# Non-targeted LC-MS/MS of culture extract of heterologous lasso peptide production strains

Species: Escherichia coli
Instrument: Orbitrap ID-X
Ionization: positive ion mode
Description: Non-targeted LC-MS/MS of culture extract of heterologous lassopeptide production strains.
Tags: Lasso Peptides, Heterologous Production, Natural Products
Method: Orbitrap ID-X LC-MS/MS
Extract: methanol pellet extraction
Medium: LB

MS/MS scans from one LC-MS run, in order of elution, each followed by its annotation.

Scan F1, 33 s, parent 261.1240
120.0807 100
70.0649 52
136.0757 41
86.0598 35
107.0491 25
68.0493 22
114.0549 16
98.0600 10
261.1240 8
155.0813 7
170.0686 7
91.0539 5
C14H17N2O3+; most likely C14H16N2O3 as [M+H]+. No structure assigned. Class: Carboxylic acids and derivatives.
Peak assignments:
- 261.1240 = C14H17N2O3+ precursor
- 155.0813 = C7H11N2O2+ (C7H6O lost)
- 136.0757 = C8H10NO+ (C6H7NO2 lost)
- 120.0807 = C8H10N+ (C6H7NO3 lost)
- 114.0549 = C5H8NO2+ (C9H9NO lost)
- 107.0491 = C7H7O+ (C7H10N2O2 lost)
- 98.0600 = C5H8NO+ (C9H9NO2 lost)
- 91.0539 = C7H7+ (C7H10N2O3 lost)
- 86.0598 = C4H8NO+ (C10H9NO2 lost)
- 70.0649 = C4H8N+ (C10H9NO3 lost)
- 68.0493 = C4H6N+ (C10H11NO3 lost)
Ranked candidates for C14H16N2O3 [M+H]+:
- cyclo(Phe-4-Hyp), O=C1C(Cc2ccccc2)N=C(O)C2CC(O)CN12, p=30%
- cyclo(tyrosyl-prolyl), O=C1NC(Cc2ccc(O)cc2)C(=O)N2CCCC12, p=27%
- cyclo(-L-Phe-D-6-Hyp), O=C1C(Cc2ccccc2)N=C(O)C2(O)CCCN12, p=9%
- O=C1NC(Cc2ccccc2)C(=O)N2CCC(O)C12, p=3%
- other, p=31%

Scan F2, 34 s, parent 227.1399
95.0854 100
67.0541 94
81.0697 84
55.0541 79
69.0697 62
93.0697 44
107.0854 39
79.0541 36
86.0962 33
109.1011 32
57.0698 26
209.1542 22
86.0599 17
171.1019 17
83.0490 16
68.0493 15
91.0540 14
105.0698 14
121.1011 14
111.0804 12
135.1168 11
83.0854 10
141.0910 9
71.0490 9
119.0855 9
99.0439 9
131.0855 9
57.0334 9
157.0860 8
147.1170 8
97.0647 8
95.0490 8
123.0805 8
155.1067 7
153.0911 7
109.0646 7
C11H19N2O3+; most likely C11H18N2O3 as [M+H]+. No structure assigned. Class: Carboxylic acids and derivatives.
Peak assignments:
- 171.1019 = C9H15O3+ (C2H4N2 lost)
- 157.0860 = C8H13O3+ (C3H6N2 lost)
- 155.1067 = C9H15O2+ (C2H4N2O lost)
- 153.0911 = C9H13O2+ (C2H6N2O lost)
- 141.0910 = C8H13O2+ (C3H6N2O lost)
- 135.1168 = C10H15+ (CH4N2O3 lost)
- 131.0855 = C10H11+ (CH8N2O3 lost)
- 123.0805 = C8H11O+ (C3H8N2O2 lost)
- 121.1011 = C9H13+ (C2H6N2O3 lost)
- 119.0855 = C9H11+ (C2H8N2O3 lost)
- 111.0804 = C7H11O+ (C4H8N2O2 lost)
- 109.1011 = C8H13+ (C3H6N2O3 lost)
- 109.0646 = C7H9O+ (C4H10N2O2 lost)
- 107.0854 = C8H11+ (C3H8N2O3 lost)
- 105.0698 = C8H9+ (C3H10N2O3 lost)
- 99.0439 = C5H7O2+ (C6H12N2O lost)
- 97.0647 = C6H9O+ (C5H10N2O2 lost)
- 95.0854 = C7H11+ (C4H8N2O3 lost)
- 95.0490 = C6H7O+ (C5H12N2O2 lost)
- 93.0697 = C7H9+ (C4H10N2O3 lost)
- 91.0540 = C7H7+ (C4H12N2O3 lost)
- 86.0962 = C5H12N+ (C6H7NO3 lost)
- 86.0599 = C4H8NO+ (C7H11NO2 lost)
- 83.0854 = C6H11+ (C5H8N2O3 lost)
- 83.0490 = C5H7O+ (C6H12N2O2 lost)
- 81.0697 = C6H9+ (C5H10N2O3 lost)
- 79.0541 = C6H7+ (C5H12N2O3 lost)
- 71.0490 = C4H7O+ (C7H12N2O2 lost)
- 69.0697 = C5H9+ (C6H10N2O3 lost)
- 68.0493 = C4H6N+ (C7H13NO3 lost)
- 67.0541 = C5H7+ (C6H12N2O3 lost)
- 57.0698 = C4H9+ (C7H10N2O3 lost)
- 57.0334 = C3H5O+ (C8H14N2O2 lost)
- 55.0541 = C4H7+ (C7H12N2O3 lost)
Ranked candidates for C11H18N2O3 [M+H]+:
- CC(C)CC1NC(=O)C2C(O)CCN2C1=O, p=14%
- other, p=86%

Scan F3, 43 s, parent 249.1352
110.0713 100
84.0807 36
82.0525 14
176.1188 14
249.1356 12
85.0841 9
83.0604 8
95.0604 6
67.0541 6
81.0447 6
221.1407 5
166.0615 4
Composition C12H17N4O2+; not identified further.
Peak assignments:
- 249.1356 = C12H17N4O2+ precursor
- 176.1188 = C10H14N3+ (C2H3NO2 lost)
- 166.0615 = C7H8N3O2+ (C5H9N lost)
- 110.0713 = C5H8N3+ (C7H9NO2 lost)
- 95.0604 = C5H7N2+ (C7H10N2O2 lost)
- 84.0807 = C5H10N+ (C7H7N3O2 lost)
- 83.0604 = C4H7N2+ (C8H10N2O2 lost)
- 81.0447 = C4H5N2+ (C8H12N2O2 lost)
- 67.0541 = C5H7+ (C7H10N4O2 lost)

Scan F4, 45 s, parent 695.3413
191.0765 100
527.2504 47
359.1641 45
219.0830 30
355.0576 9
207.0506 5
No annotation.

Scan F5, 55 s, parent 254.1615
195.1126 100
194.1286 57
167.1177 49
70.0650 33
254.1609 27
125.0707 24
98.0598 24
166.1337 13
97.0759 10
Composition C11H20N5O2+; not identified further. Class: Carboxylic acids and derivatives.
Peak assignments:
- 254.1609 = C11H20N5O2+ precursor
- 195.1126 = C10H15N2O2+ (CH5N3 lost)
- 194.1286 = C10H16N3O+ (CH4N2O lost)
- 167.1177 = C9H15N2O+ (C2H5N3O lost)
- 166.1337 = C9H16N3+ (C2H4N2O2 lost)
- 125.0707 = C6H9N2O+ (C5H11N3O lost)
- 98.0598 = C5H8NO+ (C6H12N4O lost)
- 97.0759 = C5H9N2+ (C6H11N3O2 lost)
- 70.0650 = C4H8N+ (C7H12N4O2 lost)
